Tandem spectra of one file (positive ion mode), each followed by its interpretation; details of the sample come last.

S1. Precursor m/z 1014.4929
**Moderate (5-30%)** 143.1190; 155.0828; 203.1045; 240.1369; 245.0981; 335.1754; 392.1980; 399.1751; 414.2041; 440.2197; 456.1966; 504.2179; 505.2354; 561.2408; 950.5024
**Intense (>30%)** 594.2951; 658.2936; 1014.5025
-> Unknown. Retention time: 3.2 min.

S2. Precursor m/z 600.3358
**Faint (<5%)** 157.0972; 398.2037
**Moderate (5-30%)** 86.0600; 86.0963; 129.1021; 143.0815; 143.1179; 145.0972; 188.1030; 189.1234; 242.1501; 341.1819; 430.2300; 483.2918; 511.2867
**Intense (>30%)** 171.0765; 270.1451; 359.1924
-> Ion C26H46N7O9+, likely [M+H]+ of C26H45N7O9; structure open. Retention time: 3.2 min.
Peaks: 86.0600 C4H8NO+ | 86.0963 C5H12N+ | 129.1021 C6H13N2O+ | 143.0815 C6H11N2O2+ | 143.1179 C7H15N2O+ | 145.0972 C6H13N2O2+ | 171.0765 C7H11N2O3+ | 188.1030 C7H14N3O3+ | 189.1234 C8H17N2O3+ | 242.1501 C11H20N3O3+ | 270.1451 C12H20N3O4+ | 359.1924 C15H27N4O6+ | 398.2037 C17H28N5O6+ | 430.2300 C18H32N5O7+ | 483.2918 C22H39N6O6+ | 511.2867 C23H39N6O7+

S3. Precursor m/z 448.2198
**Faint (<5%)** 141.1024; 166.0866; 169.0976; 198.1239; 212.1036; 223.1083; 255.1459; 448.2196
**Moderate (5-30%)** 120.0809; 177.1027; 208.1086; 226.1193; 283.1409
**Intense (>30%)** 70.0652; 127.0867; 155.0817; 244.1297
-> Ion C21H30N5O6+, likely [M+H]+ of C21H29N5O6; structure open. Class: Polypeptides. Retention time: 3.1 min.
Possible structures for C21H29N5O6 [M+H]+ (probability): CC(NC(=O)C1CCCN1C(=O)CN)C(=O)NCC(=O)NC(Cc1ccccc1)C(=O)O (in silico), p=0.22 | something else, p=0.78
Peaks: 70.0652 C4H8N+ | 120.0809 C8H10N+ | 141.1024 C7H13N2O+ | 166.0866 C9H12NO2+ | 177.1027 C10H13N2O+ | 208.1086 C10H14N3O2+ | 226.1193 C10H16N3O3+ | 244.1297 C10H18N3O4+ | 283.1409 C12H19N4O4+ | 448.2196 precursor

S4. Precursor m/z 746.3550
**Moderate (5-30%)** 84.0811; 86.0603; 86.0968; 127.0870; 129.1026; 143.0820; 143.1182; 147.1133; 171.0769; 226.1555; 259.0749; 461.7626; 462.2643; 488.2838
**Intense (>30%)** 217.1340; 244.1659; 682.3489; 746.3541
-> Ion C35H52N7O9S+, likely [M+H]+ of C35H51N7O9S; structure open. Class: Polypeptides. Retention time: 3.2 min.
Possible structures for C35H51N7O9S [M+H]+ (probability): CS(=O)CCC(NC(=O)C1CCC(=O)N1)C(=O)N1CCCC1C(=O)NC(Cc1ccccc1)C(=O)N1CCCC1C(=O)NC(CCCCN)C(=O)O (in silico), p=0.21 | something else, p=0.79
Peaks: 84.0811 C5H10N+ | 86.0603 C4H8NO+ | 86.0968 C5H12N+ | 129.1026 C6H13N2O+ | 143.0820 C6H11N2O2+ | 143.1182 C7H15N2O+ | 147.1133 C6H15N2O2+ | 171.0769 C7H11N2O3+ | 217.1340 C13H17N2O+ | 226.1555 C11H20N3O2+ | 244.1659 C11H22N3O3+ | 746.3541 precursor

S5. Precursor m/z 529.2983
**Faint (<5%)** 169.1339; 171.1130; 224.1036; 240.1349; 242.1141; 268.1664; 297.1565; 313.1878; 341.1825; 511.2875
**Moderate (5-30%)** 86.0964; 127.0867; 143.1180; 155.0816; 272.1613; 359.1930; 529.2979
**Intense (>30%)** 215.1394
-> Ion C23H41N6O8+, likely [M+H]+ of C23H40N6O8; structure open. Retention time: 3.2 min.
Peaks: 86.0964 C5H12N+ | 143.1180 C7H15N2O+ | 169.1339 C9H17N2O+ | 171.1130 C8H15N2O2+ | 215.1394 C10H19N2O3+ | 272.1613 C12H22N3O4+ | 297.1565 C13H21N4O4+ | 359.1930 C15H27N4O6+ | 529.2979 precursor

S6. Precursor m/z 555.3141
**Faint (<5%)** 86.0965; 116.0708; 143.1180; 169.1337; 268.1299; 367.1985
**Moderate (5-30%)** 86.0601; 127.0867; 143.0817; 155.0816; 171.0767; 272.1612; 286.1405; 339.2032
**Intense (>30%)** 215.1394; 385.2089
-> Ion C25H43N6O8+, likely [M+H]+ of C25H42N6O8; structure open. Retention time: 3.2 min.
Peaks: 86.0601 C4H8NO+ | 143.0817 C6H11N2O2+ | 143.1180 C7H15N2O+ | 171.0767 C7H11N2O3+ | 215.1394 C10H19N2O3+ | 272.1612 C12H22N3O4+ | 286.1405 C12H20N3O5+ | 339.2032 C16H27N4O4+ | 385.2089 C17H29N4O6+

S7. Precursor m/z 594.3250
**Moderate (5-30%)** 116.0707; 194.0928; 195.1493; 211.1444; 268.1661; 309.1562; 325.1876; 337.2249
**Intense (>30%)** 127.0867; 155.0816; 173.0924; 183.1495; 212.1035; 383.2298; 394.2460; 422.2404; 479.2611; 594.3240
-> Ion C27H44N7O8+, likely [M+H]+ of C27H43N7O8; structure open. Retention time: 3.1 min.
Peaks: 116.0707 C5H10NO2+ | 173.0924 C7H13N2O3+ | 183.1495 C10H19N2O+ | 194.0928 C9H12N3O2+ | 195.1493 C11H19N2O+ | 211.1444 C11H19N2O2+ | 212.1035 C9H14N3O3+ | 268.1661 C13H22N3O3+ | 309.1562 C14H21N4O4+ | 325.1876 C15H25N4O4+ | 383.2298 C18H31N4O5+ | 394.2460 C19H32N5O4+ | 422.2404 C20H32N5O5+ | 479.2611 C22H35N6O6+ | 594.3240 precursor

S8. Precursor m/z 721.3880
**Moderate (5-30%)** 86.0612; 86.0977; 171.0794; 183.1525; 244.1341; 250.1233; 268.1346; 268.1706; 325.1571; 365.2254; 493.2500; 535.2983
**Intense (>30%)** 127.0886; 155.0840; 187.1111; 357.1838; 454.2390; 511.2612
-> Unknown. Retention time: 3.2 min.

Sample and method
Organism: Burkholderia
Acquired on: Orbitrap ID-X
Extract: XAD resin
Medium: 2S4G
Method: Orbitrap ID-X LC-MS/MS
Study: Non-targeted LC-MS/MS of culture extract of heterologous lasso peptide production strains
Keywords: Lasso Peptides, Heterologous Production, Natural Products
